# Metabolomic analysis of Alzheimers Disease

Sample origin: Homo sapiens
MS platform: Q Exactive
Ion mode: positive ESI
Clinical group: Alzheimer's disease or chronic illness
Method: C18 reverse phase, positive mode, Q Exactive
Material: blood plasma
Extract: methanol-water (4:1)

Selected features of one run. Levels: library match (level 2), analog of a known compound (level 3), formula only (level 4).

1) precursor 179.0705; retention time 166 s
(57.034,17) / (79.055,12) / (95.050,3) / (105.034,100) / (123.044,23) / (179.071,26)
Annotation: Composition C10H11O3+; not identified further. Class: Benzene and substituted derivatives. (p = 1.00).
Peak formulas, by exact mass: m/z 57.034 C3H5O+ (loss of C7H6O2); m/z 79.055 C6H7+ (loss of C4H4O3); m/z 105.034 C7H5O+ (loss of C3H6O2); m/z 123.044 C7H7O2+ (loss of C3H4O); m/z 179.071 precursor

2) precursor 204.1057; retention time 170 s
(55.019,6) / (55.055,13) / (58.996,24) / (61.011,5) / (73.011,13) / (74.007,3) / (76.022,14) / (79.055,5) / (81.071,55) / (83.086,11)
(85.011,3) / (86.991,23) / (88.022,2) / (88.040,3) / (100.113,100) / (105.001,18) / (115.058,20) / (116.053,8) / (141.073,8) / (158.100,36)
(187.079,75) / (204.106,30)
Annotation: Composition C9H18NO2S+; not identified further. Class: Carboxylic acids and derivatives. (p = 1.00).
Peak formulas, by exact mass: m/z 55.019 C3H3O+ (loss of C6H15NOS); m/z 55.055 C4H7+ (loss of C5H11NO2S); m/z 58.996 C2H3S+ (loss of C7H15NO2); m/z 61.011 C2H5S+ (loss of C7H13NO2); m/z 73.011 C3H5S+ (loss of C6H13NO2); m/z 76.022 C2H6NS+ (loss of C7H12O2); m/z 79.055 C6H7+ (loss of C3H11NO2S); m/z 81.071 C6H9+ (loss of C3H9NO2S); m/z 83.086 C6H11+ (loss of C3H7NO2S); m/z 86.991 C3H3OS+ (loss of C6H15NO); m/z 100.113 C6H14N+ (loss of C3H4O2S); m/z 105.001 C3H5O2S+ (loss of C6H13N); m/z 115.058 C6H11S+ (loss of C3H7NO2); m/z 116.053 C5H10NS+ (loss of C4H8O2); m/z 141.073 C8H13S+ (loss of CH5NO2); m/z 158.100 C8H16NS+ (loss of CH2O2); m/z 187.079 C9H15O2S+ (loss of NH3); m/z 204.106 precursor

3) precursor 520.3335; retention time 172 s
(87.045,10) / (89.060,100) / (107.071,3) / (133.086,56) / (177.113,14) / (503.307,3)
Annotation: undecaethylene glycol, C22H46O12, [M+NH4]+, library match (level 2). SMILES OCCOCCOCCOCCOCCOCCOCCOCCOCCOCCOCCO. Compound class: Organic oxygen compounds / Organooxygen compounds.
Peak formulas, by exact mass: m/z 87.045 C4H7O2+; m/z 89.060 C4H9O2+ from *CCOCCO; m/z 133.086 C6H13O3+ from *CCOCCOCCO; m/z 177.113 C8H17O4+ from *CCOCCOCCOCCO; m/z 503.307 C22H47O12+ (loss of NH3)

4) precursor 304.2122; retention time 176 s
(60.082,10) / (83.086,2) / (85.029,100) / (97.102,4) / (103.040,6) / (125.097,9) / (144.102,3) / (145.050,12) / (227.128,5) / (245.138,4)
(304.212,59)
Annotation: Level 3: CAR 8:0;O | C15H29NO5 | [M+H]+. Only the carbons, unsaturation and extra oxygens of the chain are known.
Peak formulas, by exact mass: m/z 60.082 C3H10N+; m/z 85.029 C4H5O2+; m/z 97.102 C7H13+; m/z 103.040 C4H7O3+; m/z 125.097 C8H13O+ (loss of C7H17NO4); m/z 145.050 C6H9O4+ (loss of C9H21NO); m/z 227.128 C12H19O4+ (loss of C3H11NO); m/z 245.138 C12H21O5+ (loss of C3H9N); m/z 304.212 precursor

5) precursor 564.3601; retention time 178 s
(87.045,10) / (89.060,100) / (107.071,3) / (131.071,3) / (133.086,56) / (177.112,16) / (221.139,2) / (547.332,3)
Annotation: C24H50O13, seen as [M+NH4]+. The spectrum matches dodecaethylene glycol, OCCOCCOCCOCCOCCOCCOCCOCCOCCOCCOCCOCCO (MSI level 2). Regioisomers cannot be ruled out by MS2. (Organic oxygen compounds / Organooxygen compounds).
Peak formulas, by exact mass: m/z 87.045 C4H7O2+; m/z 89.060 C4H9O2+ from *CCOCCO; m/z 131.071 C6H11O3+; m/z 133.086 C6H13O3+ from *CCOCCOCCO; m/z 177.112 C8H17O4+ from *CCOCCOCCOCCO; m/z 221.139 C10H21O5+ from *CCOCCOCCOCCOCCO

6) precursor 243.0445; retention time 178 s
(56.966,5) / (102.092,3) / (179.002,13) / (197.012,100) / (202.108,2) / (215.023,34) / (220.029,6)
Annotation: No confident match or formula.

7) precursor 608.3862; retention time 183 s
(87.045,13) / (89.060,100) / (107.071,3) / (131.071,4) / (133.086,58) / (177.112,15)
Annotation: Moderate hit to HO-PEG13-OH, OCCOCCOCCOCCOCCOCCOCCOCCOCCOCCOCCOCCOCCO; C26H54O14 as [M+NH4]+. The formula is firmer than the structure.
Peak formulas, by exact mass: m/z 87.045 C4H7O2+; m/z 89.060 C4H9O2+; m/z 133.086 C6H13O3+; m/z 177.112 C8H17O4+

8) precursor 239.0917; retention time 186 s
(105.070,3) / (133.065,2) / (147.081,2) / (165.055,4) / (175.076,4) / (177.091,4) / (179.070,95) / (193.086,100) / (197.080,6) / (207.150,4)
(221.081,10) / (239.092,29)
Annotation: Ion C12H15O5+, likely [M+H]+ of C12H14O5; structure open. (p = 0.80).
Peak formulas, by exact mass: m/z 177.091 C11H13O2+ (loss of CH2O3); m/z 179.070 C10H11O3+ (loss of C2H4O2); m/z 193.086 C11H13O3+ (loss of CH2O2); m/z 221.081 C12H13O4+ (loss of H2O); m/z 239.092 precursor
Chance of each structure for C12H14O5 [M+H]+: 3-carboxy-4-methyl-5-propylene-2-furanpropanoic acid, CC=Cc1oc(CCC(=O)O)c(C(=O)O)c1C (0.33); 3,4-dimethyl-5-carboxyethyl-2-furanacrylic acid, Cc1c(C=CC(=O)O)oc(CCC(=O)O)c1C (0.05); not listed (0.62)

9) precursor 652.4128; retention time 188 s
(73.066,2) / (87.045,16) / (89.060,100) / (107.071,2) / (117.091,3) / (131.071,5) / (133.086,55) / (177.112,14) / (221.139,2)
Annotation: Tentative: HO-PEG14-OH (C28H58O15, [M+NH4]+), OCCOCCOCCOCCOCCOCCOCCOCCOCCOCCOCCOCCOCCOCCO, or a close isomer.
Peak formulas, by exact mass: m/z 73.066 C4H9O+; m/z 87.045 C4H7O2+; m/z 89.060 C4H9O2+; m/z 117.091 C6H13O2+; m/z 131.071 C6H11O3+; m/z 133.086 C6H13O3+; m/z 177.112 C8H17O4+; m/z 221.139 C10H21O5+

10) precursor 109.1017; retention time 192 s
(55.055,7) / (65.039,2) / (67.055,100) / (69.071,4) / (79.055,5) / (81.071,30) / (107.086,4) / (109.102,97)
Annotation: Composition C8H13+; not identified further. (p = 1.00).
Peak formulas, by exact mass: m/z 55.055 C4H7+ (loss of C4H6); m/z 67.055 C5H7+ (loss of C3H6); m/z 69.071 C5H9+ (loss of C3H4); m/z 79.055 C6H7+ (loss of C2H6); m/z 81.071 C6H9+ (loss of C2H4); m/z 109.102 precursor

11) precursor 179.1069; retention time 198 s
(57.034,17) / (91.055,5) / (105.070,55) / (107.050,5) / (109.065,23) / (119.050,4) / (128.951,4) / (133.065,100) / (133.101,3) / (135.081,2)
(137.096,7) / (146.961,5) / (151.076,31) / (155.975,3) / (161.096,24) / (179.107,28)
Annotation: Ion C11H15O2+, likely [M+H]+ of C11H14O2; structure open. (p = 0.98).
Peak formulas, by exact mass: m/z 57.034 C3H5O+ (loss of C8H10O); m/z 91.055 C7H7+ (loss of C4H8O2); m/z 105.070 C8H9+ (loss of C3H6O2); m/z 107.050 C7H7O+ (loss of C4H8O); m/z 109.065 C7H9O+ (loss of C4H6O); m/z 119.050 C8H7O+ (loss of C3H8O); m/z 133.065 C9H9O+ (loss of C2H6O); m/z 137.096 C9H13O+ (loss of C2H2O); m/z 151.076 C9H11O2+ (loss of C2H4); m/z 161.096 C11H13O+ (loss of H2O); m/z 179.107 precursor

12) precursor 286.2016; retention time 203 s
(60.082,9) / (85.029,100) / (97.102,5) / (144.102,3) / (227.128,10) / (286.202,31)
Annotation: Composition C15H28NO4+; not identified further. Class: Fatty Acyls. (p = 1.00).
Peak formulas, by exact mass: m/z 60.082 C3H10N+; m/z 85.029 C4H5O2+; m/z 97.102 C7H13+ (loss of C8H15NO4); m/z 227.128 C12H19O4+ (loss of C3H9N); m/z 286.202 precursor

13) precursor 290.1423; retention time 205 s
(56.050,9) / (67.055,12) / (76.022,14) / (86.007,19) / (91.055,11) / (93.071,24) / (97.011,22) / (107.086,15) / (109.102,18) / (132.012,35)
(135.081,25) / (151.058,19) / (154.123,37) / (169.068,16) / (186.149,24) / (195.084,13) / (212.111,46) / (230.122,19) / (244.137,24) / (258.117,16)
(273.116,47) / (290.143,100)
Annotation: Ion C13H24NO4S+, likely [M+H]+ of C13H23NO4S; structure open. Class: Carboxylic acids and derivatives. (p = 0.99).
Peak formulas, by exact mass: m/z 56.050 C3H6N+; m/z 67.055 C5H7+; m/z 76.022 C2H6NS+; m/z 86.007 C3H4NS+; m/z 91.055 C7H7+ (loss of C6H17NO4S); m/z 93.071 C7H9+ (loss of C6H15NO4S); m/z 97.011 C5H5S+ (loss of C8H19NO4); m/z 107.086 C8H11+ (loss of C5H13NO4S); m/z 109.102 C8H13+ (loss of C5H11NO4S); m/z 132.012 C4H6NO2S+ (loss of C9H18O2); m/z 135.081 C9H11O+ (loss of C4H13NO3S); m/z 151.058 C9H11S+ (loss of C4H13NO4); m/z 154.123 C9H16NO+ (loss of C4H8O3S); m/z 169.068 C9H13OS+ (loss of C4H11NO3); m/z 186.149 C10H20NO2+ (loss of C3H4O2S); m/z 195.084 C11H15OS+ (loss of C2H9NO3); m/z 212.111 C11H18NOS+ (loss of C2H6O3); m/z 230.122 C11H20NO2S+ (loss of C2H4O2); m/z 244.137 C12H22NO2S+ (loss of CH2O2); m/z 258.117 C12H20NO3S+ (loss of CH4O); m/z 273.116 C13H21O4S+ (loss of NH3); m/z 290.143 precursor
Chance of each structure for C13H23NO4S [M+H]+: COC(=O)CCCCCCCC1NC(C(=O)O)CS1 (in silico) (0.19); not listed (0.81)

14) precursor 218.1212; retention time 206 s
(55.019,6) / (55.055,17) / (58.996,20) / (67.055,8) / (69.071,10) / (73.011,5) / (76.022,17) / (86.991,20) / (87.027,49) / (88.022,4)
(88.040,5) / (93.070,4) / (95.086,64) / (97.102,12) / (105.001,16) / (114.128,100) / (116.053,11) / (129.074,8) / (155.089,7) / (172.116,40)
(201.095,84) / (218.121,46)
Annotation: Ion C10H20NO2S+, likely [M+H]+ of C10H19NO2S; structure open. Class: Carboxylic acids and derivatives. (p = 1.00).
Peak formulas, by exact mass: m/z 55.019 C3H3O+ (loss of C7H17NOS); m/z 55.055 C4H7+ (loss of C6H13NO2S); m/z 58.996 C2H3S+ (loss of C8H17NO2); m/z 67.055 C5H7+ (loss of C5H13NO2S); m/z 69.071 C5H9+ (loss of C5H11NO2S); m/z 73.011 C3H5S+ (loss of C7H15NO2); m/z 76.022 C2H6NS+ (loss of C8H14O2); m/z 86.991 C3H3OS+ (loss of C7H17NO); m/z 87.027 C4H7S+ (loss of C6H13NO2); m/z 88.040 C3H6NO2+ (loss of C7H14S); m/z 95.086 C7H11+ (loss of C3H9NO2S); m/z 97.102 C7H13+ (loss of C3H7NO2S); m/z 105.001 C3H5O2S+ (loss of C7H15N); m/z 114.128 C7H16N+ (loss of C3H4O2S); m/z 116.053 C5H10NS+ (loss of C5H10O2); m/z 129.074 C7H13S+ (loss of C3H7NO2); m/z 155.089 C9H15S+ (loss of CH5NO2); m/z 172.116 C9H18NS+ (loss of CH2O2); m/z 201.095 C10H17O2S+ (loss of NH3); m/z 218.121 precursor
Chance of each structure for C10H19NO2S [M+H]+: 2-hexyl-1,3-thiazolidine-4-carboxylic acid, CCCCCCC1NC(C(=O)O)CS1 (0.38); not listed (0.62)

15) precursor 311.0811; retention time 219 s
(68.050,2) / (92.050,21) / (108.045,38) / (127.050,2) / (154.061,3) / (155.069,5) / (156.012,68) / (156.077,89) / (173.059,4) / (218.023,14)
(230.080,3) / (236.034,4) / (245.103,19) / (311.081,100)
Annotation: Putatively Sulfadimethoxine (C12H14N4O4S, [M+H]+): COc1cc(NS(=O)(=O)c2ccc(N)cc2)nc(OC)n1 Alternative with the same formula: Sulfadoxine (COc1ncnc(NS(=O)(=O)c2ccc(N)cc2)c1OC). (Benzenoids / Benzene and substituted derivatives).
Peak formulas, by exact mass: m/z 92.050 C6H6N+; m/z 108.045 C6H6NO+; m/z 127.050 C5H7N2O2+ (loss of C7H8N2O2S); m/z 154.061 C6H8N3O2+ (loss of C6H7NO2S); m/z 156.012 C6H6NO2S+ (loss of C6H9N3O2); m/z 156.077 C6H10N3O2+ (loss of C6H5NO2S); m/z 218.023 C6H8N3O4S+ (loss of C6H7N); m/z 245.103 C12H13N4O2+ (loss of H2O2S); m/z 311.081 precursor

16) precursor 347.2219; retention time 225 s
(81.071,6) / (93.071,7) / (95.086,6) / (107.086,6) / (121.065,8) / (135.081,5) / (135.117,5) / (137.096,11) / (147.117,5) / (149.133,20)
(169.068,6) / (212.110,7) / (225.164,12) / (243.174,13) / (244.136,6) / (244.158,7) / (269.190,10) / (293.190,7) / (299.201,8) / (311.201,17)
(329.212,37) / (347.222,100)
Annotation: Composition C21H31O4+; not identified further. Class: Steroids and steroid derivatives. (p = 1.00).
Peak formulas, by exact mass: m/z 81.071 C6H9+; m/z 93.071 C7H9+; m/z 95.086 C7H11+; m/z 107.086 C8H11+; m/z 121.065 C8H9O+; m/z 135.081 C9H11O+; m/z 135.117 C10H15+; m/z 137.096 C9H13O+; m/z 147.117 C11H15+; m/z 149.133 C11H17+ (loss of C10H14O4); m/z 225.164 C17H21+ (loss of C4H10O4); m/z 243.174 C17H23O+ (loss of C4H8O3); m/z 299.201 C20H27O2+ (loss of CH4O2); m/z 329.212 C21H29O3+ (loss of H2O); m/z 347.222 precursor
Chance of each structure: Tetrahydrocortisone, CC12CCC(O)CC1CCC1C2C(=O)CC2(C)C1CCC2(O)C(=O)CO as [M+H-H2O]+ (0.19); CC12CCCC=C1CCC1C2C(=O)CC2(C)C1CCC2(O)C(=O)CO as [M+H]+ (0.09); 21-hydroxy-5beta-pregnane-3,11,20-trione, CC12CC(=O)C3C(CCC4CC(=O)CCC43C)C1CCC2C(=O)CO as [M+H]+ (0.06); not listed (0.66)

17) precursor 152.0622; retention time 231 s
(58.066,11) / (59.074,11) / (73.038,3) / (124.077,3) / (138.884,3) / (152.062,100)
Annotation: No annotation.

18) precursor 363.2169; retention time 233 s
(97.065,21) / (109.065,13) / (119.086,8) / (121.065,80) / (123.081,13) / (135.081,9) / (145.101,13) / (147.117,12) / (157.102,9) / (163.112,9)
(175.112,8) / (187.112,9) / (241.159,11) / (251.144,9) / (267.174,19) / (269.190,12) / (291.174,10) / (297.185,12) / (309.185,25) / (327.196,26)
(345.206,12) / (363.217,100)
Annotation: [M+H]+, C21H30O5, CC12CCC(=O)C=C1CCC1C2C(O)CC2(C)C1CCC2(O)C(=O)CO, Hydrocortisone [level 2] Regioisomers cannot be ruled out by MS2. Compound class: Lipids and lipid-like molecules / Steroids and steroid derivatives.
Peak formulas, by exact mass: m/z 97.065 C6H9O+; m/z 109.065 C7H9O+; m/z 119.086 C9H11+; m/z 121.065 C8H9O+; m/z 123.081 C8H11O+; m/z 135.081 C9H11O+; m/z 145.101 C11H13+; m/z 147.117 C11H15+; m/z 157.102 C12H13+; m/z 163.112 C11H15O+; m/z 175.112 C12H15O+ (loss of C9H16O4); m/z 187.112 C13H15O+ (loss of C8H16O4); m/z 241.159 C17H21O+ (loss of C4H10O4); m/z 251.144 C18H19O+ (loss of C3H12O4); m/z 269.190 C19H25O+ (loss of C2H6O4); m/z 327.196 C21H27O3+ (loss of 2 H2O); m/z 363.217 precursor

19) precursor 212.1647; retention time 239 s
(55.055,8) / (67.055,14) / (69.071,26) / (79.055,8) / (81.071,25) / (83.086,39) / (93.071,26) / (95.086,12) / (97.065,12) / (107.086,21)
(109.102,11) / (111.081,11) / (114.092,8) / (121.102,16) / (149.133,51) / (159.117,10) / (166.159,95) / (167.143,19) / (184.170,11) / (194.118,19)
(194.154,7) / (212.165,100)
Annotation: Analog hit: Dodecanedioic acid | O=C(O)CCCCCCCCCCC(=O)O | [M+H-H2O]+ | delta -0.9840 | +HN -O. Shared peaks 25, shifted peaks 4. Ion formula C12H22NO2+. Treat the relationship as a lead only.
Peak formulas, by exact mass: m/z 55.055 C4H7+ (loss of C8H15NO2); m/z 67.055 C5H7+ (loss of C7H15NO2); m/z 69.071 C5H9+ (loss of C7H13NO2); m/z 79.055 C6H7+ (loss of C6H15NO2); m/z 81.071 C6H9+ (loss of C6H13NO2); m/z 83.086 C6H11+ (loss of C6H11NO2); m/z 93.071 C7H9+ (loss of C5H13NO2); m/z 95.086 C7H11+ (loss of C5H11NO2); m/z 97.065 C6H9O+ (loss of C6H13NO); m/z 107.086 C8H11+ (loss of C4H11NO2); m/z 109.102 C8H13+ (loss of C4H9NO2); m/z 111.081 C7H11O+ (loss of C5H11NO); m/z 114.092 C6H12NO+ (loss of C6H10O); m/z 121.102 C9H13+ (loss of C3H9NO2); m/z 149.133 C11H17+ (loss of CH5NO2); m/z 159.117 C12H15+ (loss of 2 H2O + NH3); m/z 166.159 C11H20N+ (loss of CH2O2); m/z 167.143 C11H19O+ (loss of CH3NO); m/z 212.165 precursor

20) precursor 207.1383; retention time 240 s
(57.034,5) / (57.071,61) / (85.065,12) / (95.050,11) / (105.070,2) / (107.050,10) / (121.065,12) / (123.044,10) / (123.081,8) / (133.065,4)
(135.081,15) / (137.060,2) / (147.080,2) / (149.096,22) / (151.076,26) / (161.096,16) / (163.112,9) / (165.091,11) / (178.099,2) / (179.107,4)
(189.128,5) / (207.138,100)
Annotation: Ion C13H19O2+, likely [M+H]+ of C13H18O2; structure open. (p = 0.93).
Peak formulas, by exact mass: m/z 57.034 C3H5O+ (loss of C10H14O); m/z 57.071 C4H9+ (loss of C9H10O2); m/z 85.065 C5H9O+ (loss of C8H10O); m/z 95.050 C6H7O+ (loss of C7H12O); m/z 107.050 C7H7O+ (loss of C6H12O); m/z 121.065 C8H9O+ (loss of C5H10O); m/z 123.044 C7H7O2+ (loss of C6H12); m/z 123.081 C8H11O+ (loss of C5H8O); m/z 133.065 C9H9O+ (loss of C4H10O); m/z 135.081 C9H11O+ (loss of C4H8O); m/z 149.096 C10H13O+ (loss of C3H6O); m/z 151.076 C9H11O2+ (loss of C4H8); m/z 161.096 C11H13O+ (loss of C2H6O); m/z 163.112 C11H15O+ (loss of C2H4O); m/z 165.091 C10H13O2+ (loss of C3H6); m/z 179.107 C11H15O2+ (loss of C2H4); m/z 189.128 C13H17O+ (loss of H2O); m/z 207.138 precursor

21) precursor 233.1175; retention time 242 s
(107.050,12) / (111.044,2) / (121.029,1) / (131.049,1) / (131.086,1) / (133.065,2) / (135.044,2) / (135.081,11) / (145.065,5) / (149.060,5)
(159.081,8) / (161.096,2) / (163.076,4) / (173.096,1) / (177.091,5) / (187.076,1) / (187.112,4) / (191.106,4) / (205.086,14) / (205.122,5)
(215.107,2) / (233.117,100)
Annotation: Composition C14H17O3+; not identified further. (p = 0.99).
Peak formulas, by exact mass: m/z 107.050 C7H7O+ (loss of C7H10O2); m/z 111.044 C6H7O2+ (loss of C8H10O); m/z 121.029 C7H5O2+ (loss of C7H12O); m/z 131.049 C9H7O+ (loss of C5H10O2); m/z 131.086 C10H11+ (loss of C4H6O3); m/z 133.065 C9H9O+ (loss of C5H8O2); m/z 135.044 C8H7O2+ (loss of C6H10O); m/z 135.081 C9H11O+ (loss of C5H6O2); m/z 145.065 C10H9O+ (loss of C4H8O2); m/z 149.060 C9H9O2+ (loss of C5H8O); m/z 159.081 C11H11O+ (loss of C3H6O2); m/z 161.096 C11H13O+ (loss of C3H4O2); m/z 163.076 C10H11O2+ (loss of C4H6O); m/z 173.096 C12H13O+ (loss of C2H4O2); m/z 177.091 C11H13O2+ (loss of C3H4O); m/z 187.076 C12H11O2+ (loss of C2H6O); m/z 187.112 C13H15O+ (loss of CH2O2); m/z 191.106 C12H15O2+ (loss of C2H2O); m/z 205.086 C12H13O3+ (loss of C2H4); m/z 215.107 C14H15O2+ (loss of H2O); m/z 233.117 precursor

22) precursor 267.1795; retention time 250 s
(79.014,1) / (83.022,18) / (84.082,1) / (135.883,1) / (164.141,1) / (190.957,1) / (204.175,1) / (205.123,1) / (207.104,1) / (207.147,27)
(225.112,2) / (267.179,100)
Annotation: No confident match or formula.

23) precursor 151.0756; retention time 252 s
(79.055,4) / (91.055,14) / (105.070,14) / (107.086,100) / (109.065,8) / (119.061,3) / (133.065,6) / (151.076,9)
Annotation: Ion C9H11O2+, likely [M+H]+ of C9H10O2; structure open. Class: Benzene and substituted derivatives. (p = 0.99).
Peak formulas, by exact mass: m/z 79.055 C6H7+ (loss of C3H4O2); m/z 91.055 C7H7+ (loss of C2H4O2); m/z 105.070 C8H9+ (loss of CH2O2); m/z 107.086 C8H11+ (loss of CO2); m/z 109.065 C7H9O+ (loss of C2H2O); m/z 133.065 C9H9O+ (loss of H2O); m/z 151.076 precursor
Chance of each structure for C9H10O2 [M+H]+: 3,4-Dimethylbenzoic acid, Cc1ccc(C(=O)O)cc1C (0.23); Hydrocinnamic acid, O=C(O)CCc1ccccc1 (0.09); 3,5-dimethylbenzoic acid, Cc1cc(C)cc(C(=O)O)c1 (0.08); 2,3-dimethylbenzoic acid, Cc1cccc(C(=O)O)c1C (0.07); 2,4-dimethylbenzoic acid, Cc1ccc(C(=O)O)c(C)c1 (0.05); not listed (0.48)

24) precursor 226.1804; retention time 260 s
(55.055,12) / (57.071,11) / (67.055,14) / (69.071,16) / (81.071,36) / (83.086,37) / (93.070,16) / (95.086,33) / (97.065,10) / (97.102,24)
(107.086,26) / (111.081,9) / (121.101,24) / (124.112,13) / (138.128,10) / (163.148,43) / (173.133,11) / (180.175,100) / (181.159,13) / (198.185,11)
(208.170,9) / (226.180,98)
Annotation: Composition C13H24NO2+; not identified further. (p = 1.00).
Peak formulas, by exact mass: m/z 55.055 C4H7+ (loss of C9H17NO2); m/z 57.071 C4H9+ (loss of C9H15NO2); m/z 67.055 C5H7+ (loss of C8H17NO2); m/z 69.071 C5H9+ (loss of C8H15NO2); m/z 81.071 C6H9+ (loss of C7H15NO2); m/z 83.086 C6H11+ (loss of C7H13NO2); m/z 93.070 C7H9+ (loss of C6H15NO2); m/z 95.086 C7H11+ (loss of C6H13NO2); m/z 97.065 C6H9O+ (loss of C7H15NO); m/z 97.102 C7H13+ (loss of C6H11NO2); m/z 107.086 C8H11+ (loss of C5H13NO2); m/z 111.081 C7H11O+ (loss of C6H13NO); m/z 121.101 C9H13+ (loss of C4H11NO2); m/z 124.112 C8H14N+ (loss of C5H10O2); m/z 138.128 C9H16N+ (loss of C4H8O2); m/z 163.148 C12H19+ (loss of CH5NO2); m/z 173.133 C13H17+ (loss of 2 H2O + NH3); m/z 180.175 C12H22N+ (loss of CH2O2); m/z 181.159 C12H21O+ (loss of CH3NO); m/z 198.185 C12H24NO+ (loss of CO); m/z 208.170 C13H22NO+ (loss of H2O); m/z 226.180 precursor
Chance of each structure: 13-amino-13-oxotridecanoic acid, NC(=O)CCCCCCCCCCCC(=O)O as [M+H-H2O]+ (in silico) (0.09); azacyclotetradecane-2,14-dione, O=C1CCCCCCCCCCCC(=O)N1 as [M+H]+ (0.03); 12-(methylamino)-12-oxododecanoic acid, CNC(=O)CCCCCCCCCCC(=O)O as [M+H-H2O]+ (0.03); not listed (0.85)

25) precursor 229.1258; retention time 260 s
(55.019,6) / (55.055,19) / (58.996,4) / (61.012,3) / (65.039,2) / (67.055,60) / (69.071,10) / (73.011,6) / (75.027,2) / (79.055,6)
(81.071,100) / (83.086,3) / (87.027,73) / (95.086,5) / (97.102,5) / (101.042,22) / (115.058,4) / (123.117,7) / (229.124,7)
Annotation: Composition C12H21O2S+; not identified further. (p = 0.99).
Peak formulas, by exact mass: m/z 55.019 C3H3O+ (loss of C9H18OS); m/z 55.055 C4H7+ (loss of C8H14O2S); m/z 58.996 C2H3S+ (loss of C10H18O2); m/z 67.055 C5H7+ (loss of C7H14O2S); m/z 69.071 C5H9+ (loss of C7H12O2S); m/z 73.011 C3H5S+ (loss of C9H16O2); m/z 79.055 C6H7+ (loss of C6H14O2S); m/z 81.071 C6H9+ (loss of C6H12O2S); m/z 87.027 C4H7S+ (loss of C8H14O2); m/z 95.086 C7H11+ (loss of C5H10O2S); m/z 97.102 C7H13+ (loss of C5H8O2S); m/z 101.042 C5H9S+ (loss of C7H12O2); m/z 123.117 C9H15+ (loss of C3H6O2S); m/z 229.124 precursor
